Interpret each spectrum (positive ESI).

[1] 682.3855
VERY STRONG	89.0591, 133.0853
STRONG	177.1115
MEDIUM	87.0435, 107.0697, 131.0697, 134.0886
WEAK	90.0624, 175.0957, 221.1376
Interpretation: Ion C28H60NO17+, likely [M+NH4]+ of C28H56O17; structure open. Class: Organooxygen compounds. tR 213 s.
Ranked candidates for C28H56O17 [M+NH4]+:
- OCCOCCOCCOCCOCCOCCOCCOCCOCCOCCOCCOC1OC(CO)C(O)C(O)C1O (in silico): 0.16
- other: 0.84

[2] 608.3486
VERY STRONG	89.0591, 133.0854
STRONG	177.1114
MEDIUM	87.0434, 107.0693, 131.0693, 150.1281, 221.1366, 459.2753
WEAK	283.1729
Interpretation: Ion C25H54NO15+, likely [M+NH4]+ of C25H50O15; structure open. Class: Organooxygen compounds. tR 219 s.
Ranked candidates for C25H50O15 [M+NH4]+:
- OCCOCCOCCOCCOCCOCCOCCOCCOCCOCCOC1OCC(O)C(O)C1O (in silico): 0.13
- OCCOCCOCCOCCOCCOCCOCCOCCOCCOCCOC1OC(CO)C(O)C1O (in silico): 0.06
- O=C(O)OCCOCCOCCOCCOCCOCCOCCOCCOCCOCCOCCOCCO: 0.04
- other: 0.77

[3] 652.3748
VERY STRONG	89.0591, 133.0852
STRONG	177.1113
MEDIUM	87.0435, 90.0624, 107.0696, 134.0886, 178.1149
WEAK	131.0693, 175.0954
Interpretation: Assigned ions: 177.1113 C8H17O4+, 89.0591 C4H9O2+. Ion C27H58NO16+, likely [M+NH4]+ of C27H54O16; structure open. Class: Organooxygen compounds. tR 225 s.
Ranked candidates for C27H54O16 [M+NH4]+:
- OCCOCCOCCOCCOCCOCCOCCOCCOCCOCCOCCOC1OCC(O)C(O)C1O (in silico): 0.13
- OCCOCCOCCOCCOCCOCCOCCOCCOCCOCCOCCOC1OC(CO)C(O)C1O (in silico): 0.03
- COC(=O)C(O)C(O)COCCOCCOCCOCCOCCOCCOCCOCCOCCOCCOCCO (in silico): 0.03
- other: 0.81

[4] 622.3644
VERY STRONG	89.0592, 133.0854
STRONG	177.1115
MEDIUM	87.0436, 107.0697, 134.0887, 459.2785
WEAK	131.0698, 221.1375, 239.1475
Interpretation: Ion C26H56NO15+, likely [M+NH4]+ of C26H52O15; structure open. Class: Organooxygen compounds. tR 229 s.
Ranked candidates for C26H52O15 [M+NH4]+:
- CC1OC(OCCOCCOCCOCCOCCOCCOCCOCCOCCOCCO)C(O)C(O)C1O (in silico): 0.10
- OCCOCCOCCOCCOCCOCCOCCOCCOCCOCCOC1CC(O)C(O)C(CO)O1 (in silico): 0.03
- other: 0.87

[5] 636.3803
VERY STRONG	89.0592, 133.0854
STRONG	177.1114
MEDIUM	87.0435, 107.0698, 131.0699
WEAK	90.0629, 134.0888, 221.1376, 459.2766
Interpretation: Level 3: related to the [M+NH4]+ ion of HO-PEG13-OH, OCCOCCOCCOCCOCCOCCOCCOCCOCCOCCOCCOCCOCCO, with +CO (+27.9949 Da). So [M+NH4]+ of C27H54O15. The scaffold is a hypothesis. tR 239 s.

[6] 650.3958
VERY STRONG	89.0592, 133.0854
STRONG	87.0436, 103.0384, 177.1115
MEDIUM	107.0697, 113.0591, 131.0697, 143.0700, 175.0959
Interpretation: Fragment formulas: 103.0384 C4H7O3+, 89.0592 C4H9O2+. Ion C28H60NO15+, likely [M+NH4]+ of C28H56O15; structure open. Class: Carboxylic acids and derivatives. tR 255 s.
Ranked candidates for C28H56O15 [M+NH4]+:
- CCOC(=O)COCCOCCOCCOCCOCCOCCOCCOCCOCCOCCOCCOCCO (in silico): 0.06
- COC(=O)CCOCCOCCOCCOCCOCCOCCOCCOCCOCCOCCOCCOCCO: 0.04
- other: 0.90

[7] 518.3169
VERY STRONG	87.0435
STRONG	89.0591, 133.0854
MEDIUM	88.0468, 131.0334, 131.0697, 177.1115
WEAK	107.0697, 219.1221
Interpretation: Level 3: related to the [M+NH4]+ ion of undecaethylene glycol, OCCOCCOCCOCCOCCOCCOCCOCCOCCOCCOCCO, with -H2 (-2.0157 Da). Likely C22H44O12, observed as [M+NH4]+. Treat the relationship as a lead only. tR 270 s.

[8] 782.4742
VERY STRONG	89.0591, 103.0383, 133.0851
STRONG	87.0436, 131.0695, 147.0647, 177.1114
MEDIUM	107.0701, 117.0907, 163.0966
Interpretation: Ion C34H72NO18+, likely [M+NH4]+ of C34H68O18; structure open. tR 276 s.

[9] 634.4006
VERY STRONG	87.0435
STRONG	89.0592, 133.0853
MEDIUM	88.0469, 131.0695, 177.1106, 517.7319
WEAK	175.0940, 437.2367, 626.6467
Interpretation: Fragment formulas: 177.1106 C8H17O4+, 89.0592 C4H9O2+, 87.0435 C4H7O2+. Ion C28H60NO14+, likely [M+NH4]+ of C28H56O14; structure open. Class: Carboxylic acids and derivatives. tR 288 s.
Ranked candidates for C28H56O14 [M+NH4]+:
- CCOCCOCCOCCOCCOCCOCCOCCOCCOCCOCCOCCOCCOC(C)=O: 0.34
- CC(C)(C)OC(=O)COCCOCCOCCOCCOCCOCCOCCOCCOCCOCCOCCO: 0.32
- other: 0.34

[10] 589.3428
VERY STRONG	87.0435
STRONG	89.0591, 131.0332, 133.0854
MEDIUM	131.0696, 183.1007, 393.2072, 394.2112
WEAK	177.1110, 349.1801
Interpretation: Ion C26H53O14+, likely [M+H]+ of C26H52O14; structure open. tR 288 s.
Ranked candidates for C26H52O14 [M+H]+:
- CC(=O)OCCOCCOCCOCCOCCOCCOCCOCCOCCOCCOCCOCCO (in silico): 0.19
- COC(=O)CCOCCOCCOCCOCCOCCOCCOCCOCCOCCOCCOCCO: 0.05
- other: 0.76

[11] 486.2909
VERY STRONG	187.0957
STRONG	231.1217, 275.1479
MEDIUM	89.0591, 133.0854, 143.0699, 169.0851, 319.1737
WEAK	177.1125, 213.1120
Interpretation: Ion C21H44NO11+, likely [M+NH4]+ of C21H40O11; structure open. tR 290 s.
Ranked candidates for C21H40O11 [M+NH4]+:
- O=C(O)CCCCCC(=O)OCCOCCOCCOCCOCCOCCOCCO (in silico): 0.16
- other: 0.84

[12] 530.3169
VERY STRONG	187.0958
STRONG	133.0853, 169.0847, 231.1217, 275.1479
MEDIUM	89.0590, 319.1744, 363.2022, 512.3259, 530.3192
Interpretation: Ion C23H48NO12+, likely [M+NH4]+ of C23H44O12; structure open. tR 298 s.
Ranked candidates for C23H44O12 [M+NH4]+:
- O=C(O)CCCCCC(=O)OCCOCCOCCOCCOCCOCCOCCOCCO (in silico): 0.16
- other: 0.84

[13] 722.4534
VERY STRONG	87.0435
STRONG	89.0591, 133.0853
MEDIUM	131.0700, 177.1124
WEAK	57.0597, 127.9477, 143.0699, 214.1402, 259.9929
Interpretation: Ion C32H68NO16+, likely [M+NH4]+ of C32H64O16; structure open. tR 302 s.

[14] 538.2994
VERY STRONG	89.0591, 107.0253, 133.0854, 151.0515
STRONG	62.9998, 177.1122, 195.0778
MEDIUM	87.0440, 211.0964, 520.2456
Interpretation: Ion C22H49ClNO11+, likely [M+NH4]+ of C22H45ClO11; structure open. Class: Organooxygen compounds. tR 306 s.
Ranked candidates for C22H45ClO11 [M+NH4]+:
- OCCOCCOCCOCCOCCOCCOCCOCCOCCOCCOCCCl: 0.46
- other: 0.54

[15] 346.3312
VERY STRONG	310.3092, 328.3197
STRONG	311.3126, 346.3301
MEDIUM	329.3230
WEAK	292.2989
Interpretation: Ion C20H44NO3+, likely [M+H]+ of C20H43NO3; structure open. tR 310 s.

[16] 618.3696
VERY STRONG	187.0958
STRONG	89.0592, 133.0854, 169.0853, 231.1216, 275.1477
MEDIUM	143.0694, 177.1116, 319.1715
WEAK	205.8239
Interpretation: Ion C27H56NO14+, likely [M+NH4]+ of C27H52O14; structure open. tR 312 s.
Ranked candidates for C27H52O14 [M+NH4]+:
- O=C(O)CCCCCC(=O)OCCOCCOCCOCCOCCOCCOCCOCCOCCOCCO (in silico): 0.16
- other: 0.84

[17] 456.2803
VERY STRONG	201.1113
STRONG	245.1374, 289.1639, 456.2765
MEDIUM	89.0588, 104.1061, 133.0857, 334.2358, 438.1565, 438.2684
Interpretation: Peaks explained: 245.1374 C12H21O5+, 201.1113 C10H17O4+. Ion C20H42NO10+, likely [M+NH4]+ of C20H38O10; structure open. tR 313 s.
Ranked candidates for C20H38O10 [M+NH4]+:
- O=C(O)CCCCCCC(=O)OCCOCCOCCOCCOCCOCCO (in silico): 0.18
- other: 0.82

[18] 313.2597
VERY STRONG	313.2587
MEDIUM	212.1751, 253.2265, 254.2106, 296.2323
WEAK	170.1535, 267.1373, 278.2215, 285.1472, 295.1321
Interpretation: Ion C16H33N4O2+, likely [M+H]+ of C16H32N4O2; structure open. tR 321 s.

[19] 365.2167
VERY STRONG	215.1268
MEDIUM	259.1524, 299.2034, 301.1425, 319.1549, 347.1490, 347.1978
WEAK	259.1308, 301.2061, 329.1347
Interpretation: Peaks explained: 259.1524 C13H23O5+, 215.1268 C11H19O4+. Ion C17H33O8+, likely [M+H]+ of C17H32O8; structure open. tR 327 s.
Ranked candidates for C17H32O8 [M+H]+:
- bis[2-(2-hydroxyethoxy)ethyl] nonanedioate, O=C(CCCCCCCC(=O)OCCOCCO)OCCOCCO: 0.15
- O=C(O)CCCCCCCC(=O)OCCOCCOCCOCCO (in silico): 0.07
- other: 0.78

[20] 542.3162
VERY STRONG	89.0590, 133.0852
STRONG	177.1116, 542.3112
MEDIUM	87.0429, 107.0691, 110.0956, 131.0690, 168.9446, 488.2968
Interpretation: Peaks explained: 177.1116 C8H17O4+, 131.0690 C6H11O3+, 89.0590 C4H9O2+, 87.0429 C4H7O2+. Ion C24H48NO12+, likely [M+NH4]+ of C24H44O12; structure open. tR 334 s.

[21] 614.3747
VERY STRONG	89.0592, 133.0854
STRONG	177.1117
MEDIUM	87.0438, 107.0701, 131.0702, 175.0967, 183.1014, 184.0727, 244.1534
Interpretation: The ion is C28H56NO13+. This ion alone may not settle the call. tR 341 s.

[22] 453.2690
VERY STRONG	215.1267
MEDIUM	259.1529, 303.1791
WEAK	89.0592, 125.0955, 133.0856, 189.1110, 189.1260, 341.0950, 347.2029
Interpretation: Ion C21H41O10+, likely [M+H]+ of C21H40O10; structure open. tR 344 s.
Ranked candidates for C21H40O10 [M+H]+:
- O=C(CCCCCCCC(=O)OCCOCCOCCO)OCCOCCOCCO (in silico): 0.09
- O=C(O)CCCCCCCC(=O)OCCOCCOCCOCCOCCOCCO (in silico): 0.04
- other: 0.87

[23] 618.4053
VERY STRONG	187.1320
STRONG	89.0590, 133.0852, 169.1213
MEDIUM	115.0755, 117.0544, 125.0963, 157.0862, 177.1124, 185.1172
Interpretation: Fragment formulas: 187.1320 C10H19O3+, 169.1213 C10H17O2+, 157.0862 C8H13O3+, 89.0590 C4H9O2+. Ion C28H60NO13+, likely [M+NH4]+ of C28H56O13; structure open. Class: Fatty Acyls. tR 346 s.
Ranked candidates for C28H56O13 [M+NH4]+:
- O=C(CCCCCCCO)OCCOCCOCCOCCOCCOCCOCCOCCOCCOCCO (in silico): 0.16
- CCCCCC(O)CC(=O)OCCOCCOCCOCCOCCOCCOCCOCCOCCOCCO (in silico): 0.04
- other: 0.80

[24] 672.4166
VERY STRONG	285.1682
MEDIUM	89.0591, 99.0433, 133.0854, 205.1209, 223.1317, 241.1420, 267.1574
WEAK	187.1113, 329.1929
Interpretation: The ion is C31H62NO14+. This ion alone may not settle the call. tR 373 s.

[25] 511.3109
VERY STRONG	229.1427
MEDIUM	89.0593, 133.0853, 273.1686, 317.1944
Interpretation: Ion C24H47O11+, likely [M+H]+ of C24H46O11; structure open. tR 383 s.

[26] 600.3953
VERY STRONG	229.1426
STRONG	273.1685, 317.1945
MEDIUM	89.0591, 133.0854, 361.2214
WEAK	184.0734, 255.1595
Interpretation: Assigned ions: 317.1945 C16H29O6+, 273.1685 C14H25O5+, 229.1426 C12H21O4+, 89.0591 C4H9O2+. Ion C28H58NO12+, likely [M+NH4]+ of C28H54O12; structure open. Class: Fatty Acyls. tR 388 s.

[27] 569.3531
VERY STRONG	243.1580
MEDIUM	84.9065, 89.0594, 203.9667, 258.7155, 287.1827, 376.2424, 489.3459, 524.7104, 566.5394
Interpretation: The ion is C27H53O12+. This ion alone may not settle the call. tR 417 s.

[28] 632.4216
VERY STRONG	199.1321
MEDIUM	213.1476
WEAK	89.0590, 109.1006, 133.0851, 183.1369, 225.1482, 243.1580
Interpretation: Fragments: 213.1476 C12H21O3+, 199.1321 C11H19O3+. Ion C29H62NO13+, likely [M+NH4]+ of C29H58O13; structure open. tR 444 s.

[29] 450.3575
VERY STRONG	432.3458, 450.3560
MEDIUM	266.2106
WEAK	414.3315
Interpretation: The ion is C27H48NO4+. tR 538 s.

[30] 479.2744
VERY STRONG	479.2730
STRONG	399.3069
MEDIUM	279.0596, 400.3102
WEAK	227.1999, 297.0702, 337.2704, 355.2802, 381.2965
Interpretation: Ion C21H45NaO8P+, likely [M+Na]+ of C21H45O8P; structure open. Class: Organic phosphoric acids and derivatives. tR 573 s.
Ranked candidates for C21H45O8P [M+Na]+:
- CCCCCCCCCCCCCOCCOCCOCCOCCOP(=O)(O)O: 0.45
- CC(C)CCCCCCCCCCOCCOCCOCCOCCOP(=O)(O)O (in silico): 0.06
- other: 0.49

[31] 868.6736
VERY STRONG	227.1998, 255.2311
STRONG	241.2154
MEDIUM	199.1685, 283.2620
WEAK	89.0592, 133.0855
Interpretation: Main product ions: 255.2311 C16H31O2+, 241.2154 C15H29O2+, 227.1998 C14H27O2+, 199.1685 C12H23O2+. Ion C46H94NO13+, likely [M+NH4]+ of C46H90O13; structure open. Class: Glycerolipids. tR 750 s.
Ranked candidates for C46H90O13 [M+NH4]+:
- CCCCCCCCCCCCCC(=O)OCCOCCOCCOCCOCCOCCOCCOCCOCCOCCOC(=O)CCCCCCCCCCC (in silico): 0.22
- other: 0.78

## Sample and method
Source given for the study: environmental samples
Instrument: LTQ Orbitrap Elite
Method: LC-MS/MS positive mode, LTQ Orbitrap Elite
Material: seawater or river water
Setting: surf zone
Extract: PPL solid-phase extraction
Latitude and longitude as deposited: 32.63 N, 117.14 W
Data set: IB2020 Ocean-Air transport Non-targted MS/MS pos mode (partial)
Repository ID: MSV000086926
